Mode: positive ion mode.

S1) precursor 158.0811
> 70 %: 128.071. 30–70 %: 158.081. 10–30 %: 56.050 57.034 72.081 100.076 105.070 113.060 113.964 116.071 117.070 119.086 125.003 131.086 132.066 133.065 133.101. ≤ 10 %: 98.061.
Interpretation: Composition C7H12NO3+; not identified further. (p = 0.97). Elutes at 863 s.

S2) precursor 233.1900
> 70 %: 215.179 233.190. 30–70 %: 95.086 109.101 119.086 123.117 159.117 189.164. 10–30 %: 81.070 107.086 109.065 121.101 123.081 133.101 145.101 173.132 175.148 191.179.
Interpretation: Composition C16H25O+; not identified further. (p = 1.00). Elutes at 558 s.

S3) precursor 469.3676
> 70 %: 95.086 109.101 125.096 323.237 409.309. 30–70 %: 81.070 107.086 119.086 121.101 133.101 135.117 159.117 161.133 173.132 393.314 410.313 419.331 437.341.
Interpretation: Composition C31H49O3+; not identified further. (p = 0.99). Elutes at 561 s.

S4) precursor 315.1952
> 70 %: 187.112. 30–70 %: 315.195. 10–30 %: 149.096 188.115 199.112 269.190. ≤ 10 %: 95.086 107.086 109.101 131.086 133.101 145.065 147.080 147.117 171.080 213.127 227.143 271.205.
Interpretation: Formula C20H26O3, ion [M+H]+. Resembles 1,4a-dimethyl-9-oxo-7-propan-2-yl-3,4,10,10a-tetrahydro-2H-phenanthrene-1-carboxylic acid (CC(C)c1ccc2c(c1)C(=O)CC1C(C)(C(=O)O)CCCC21C) but not peak for peak; possibly an isomer. Elutes at 612 s.

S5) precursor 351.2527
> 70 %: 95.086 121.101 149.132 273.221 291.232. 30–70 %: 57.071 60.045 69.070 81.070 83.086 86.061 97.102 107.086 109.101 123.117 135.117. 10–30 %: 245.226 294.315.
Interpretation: Ion C21H35O4+, likely [M+H]+ of C21H34O4; structure open. (p = 0.95). Elutes at 567 s.

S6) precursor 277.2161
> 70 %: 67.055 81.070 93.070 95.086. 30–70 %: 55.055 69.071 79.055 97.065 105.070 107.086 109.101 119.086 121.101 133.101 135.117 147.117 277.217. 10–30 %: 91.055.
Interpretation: Composition C18H29O2+; not identified further. (p = 1.00). Elutes at 561 s.

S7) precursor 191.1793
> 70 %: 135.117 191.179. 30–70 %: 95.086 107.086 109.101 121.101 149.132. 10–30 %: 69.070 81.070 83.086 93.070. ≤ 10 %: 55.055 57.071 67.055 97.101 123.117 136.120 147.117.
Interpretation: Composition C14H23+; not identified further. (p = 1.00). Elutes at 552 s.

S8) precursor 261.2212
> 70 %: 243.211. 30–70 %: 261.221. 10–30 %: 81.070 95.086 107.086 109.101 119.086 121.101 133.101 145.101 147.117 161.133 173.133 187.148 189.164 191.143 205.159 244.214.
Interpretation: Composition C18H29O+; not identified further. (p = 1.00). Elutes at 579 s.

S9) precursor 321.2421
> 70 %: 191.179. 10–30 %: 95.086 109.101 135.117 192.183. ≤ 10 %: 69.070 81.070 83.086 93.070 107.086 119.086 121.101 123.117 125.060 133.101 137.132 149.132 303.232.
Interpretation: Composition C20H33O3+; not identified further. (p = 1.00). Elutes at 597 s.

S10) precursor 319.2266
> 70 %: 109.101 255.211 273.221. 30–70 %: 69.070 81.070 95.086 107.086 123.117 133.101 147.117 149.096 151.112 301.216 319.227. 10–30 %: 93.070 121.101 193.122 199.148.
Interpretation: Composition C20H31O3+; not identified further. (p = 1.00). Elutes at 560 s.

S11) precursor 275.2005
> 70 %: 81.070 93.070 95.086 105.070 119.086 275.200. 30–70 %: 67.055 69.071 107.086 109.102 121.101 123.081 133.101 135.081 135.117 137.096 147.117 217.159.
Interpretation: Composition C18H27O2+; not identified further. Likely class: Fatty Acyls. (p = 1.00). Elutes at 549 s.

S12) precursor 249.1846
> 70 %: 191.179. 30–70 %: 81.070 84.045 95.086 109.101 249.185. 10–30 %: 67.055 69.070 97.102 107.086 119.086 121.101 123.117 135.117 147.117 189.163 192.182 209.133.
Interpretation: Composition C16H25O2+; not identified further. (p = 1.00). Elutes at 886 s.

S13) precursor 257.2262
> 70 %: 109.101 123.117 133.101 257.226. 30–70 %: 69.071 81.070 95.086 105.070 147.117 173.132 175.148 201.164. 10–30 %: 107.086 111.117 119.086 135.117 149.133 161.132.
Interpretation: Composition C19H29+; not identified further. (p = 1.00). Elutes at 582 s.

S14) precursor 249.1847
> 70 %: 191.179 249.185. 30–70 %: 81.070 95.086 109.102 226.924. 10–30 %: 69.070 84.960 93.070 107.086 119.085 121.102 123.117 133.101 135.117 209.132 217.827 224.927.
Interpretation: Composition C16H25O2+; not identified further. (p = 1.00). Elutes at 829 s.

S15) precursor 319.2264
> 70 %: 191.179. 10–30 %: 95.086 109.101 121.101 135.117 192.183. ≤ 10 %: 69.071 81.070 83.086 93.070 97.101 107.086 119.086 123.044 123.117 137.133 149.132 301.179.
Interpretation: Composition C20H31O3+; not identified further. (p = 1.00). Elutes at 587 s.

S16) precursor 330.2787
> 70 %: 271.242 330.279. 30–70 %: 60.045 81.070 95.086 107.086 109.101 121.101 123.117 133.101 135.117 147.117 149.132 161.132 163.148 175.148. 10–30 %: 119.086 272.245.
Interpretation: Composition C22H36NO+; not identified further. (p = 0.97). Elutes at 588 s.

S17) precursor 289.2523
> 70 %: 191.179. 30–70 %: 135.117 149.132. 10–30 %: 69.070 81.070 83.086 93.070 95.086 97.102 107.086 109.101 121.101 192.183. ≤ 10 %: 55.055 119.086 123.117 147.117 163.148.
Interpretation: Composition C20H33O+; not identified further. (p = 1.00). Elutes at 566 s.

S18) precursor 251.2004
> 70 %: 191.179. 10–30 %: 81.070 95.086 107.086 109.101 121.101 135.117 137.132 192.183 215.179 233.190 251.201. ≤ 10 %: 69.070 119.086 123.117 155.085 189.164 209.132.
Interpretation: Ion C16H27O2+, likely [M+H]+ of C16H26O2; structure open. (p = 0.97). Elutes at 552 s.
Structure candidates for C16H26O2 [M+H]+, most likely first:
  Sclareolide, CC1(C)CCCC2(C)C1CCC1(C)OC(=O)CC12 (0.38)
  CC1CCC2C(C)(C)CCCC23CC(=O)OC13C (0.04)
  CC1CC2C(C)(C)CCCC2(C)C2CC(=O)OC12 (0.04)
  CC1CCCC2(C)C1CCC(C)C21CCC(=O)O1 (0.03)
  not listed (0.51)

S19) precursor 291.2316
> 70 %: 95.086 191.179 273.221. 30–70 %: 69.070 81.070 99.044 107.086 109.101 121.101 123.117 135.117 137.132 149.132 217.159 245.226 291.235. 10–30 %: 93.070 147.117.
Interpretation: Ion C19H31O2+, likely [M+H]+ of C19H30O2; structure open. (p = 0.84). Elutes at 598 s.

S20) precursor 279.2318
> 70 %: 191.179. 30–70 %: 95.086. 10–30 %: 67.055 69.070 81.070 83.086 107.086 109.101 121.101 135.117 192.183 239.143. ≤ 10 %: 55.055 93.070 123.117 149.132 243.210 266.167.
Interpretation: Composition C18H31O2+; not identified further. (p = 1.00). Elutes at 579 s.

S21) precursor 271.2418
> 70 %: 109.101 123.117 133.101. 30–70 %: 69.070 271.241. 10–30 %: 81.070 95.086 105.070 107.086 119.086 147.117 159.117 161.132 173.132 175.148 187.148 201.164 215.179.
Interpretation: Composition C20H31+; not identified further. (p = 1.00) Co-elutes with S16, which gives this ion as a fragment: possibly formed in the source. Elutes at 591 s.

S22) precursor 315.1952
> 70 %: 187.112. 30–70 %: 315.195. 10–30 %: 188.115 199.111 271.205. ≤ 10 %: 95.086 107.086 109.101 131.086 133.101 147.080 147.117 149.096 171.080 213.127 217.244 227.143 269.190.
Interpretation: C20H26O3, [M+H]+: 1,4a-dimethyl-9-oxo-7-propan-2-yl-3,4,10,10a-tetrahydro-2H-phenanthrene-1-carboxylic acid or an isomer (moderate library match). CC(C)c1ccc2c(c1)C(=O)CC1C(C)(C(=O)O)CCCC21C. Elutes at 634 s.

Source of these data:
Source given for the study: environmental samples
Instrument: Q Exactive HF
Preparation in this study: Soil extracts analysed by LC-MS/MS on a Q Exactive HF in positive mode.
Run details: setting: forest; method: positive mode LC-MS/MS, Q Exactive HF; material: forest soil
Dataset: Tuebingen Forest Soil Meta-Metabolome
Accession: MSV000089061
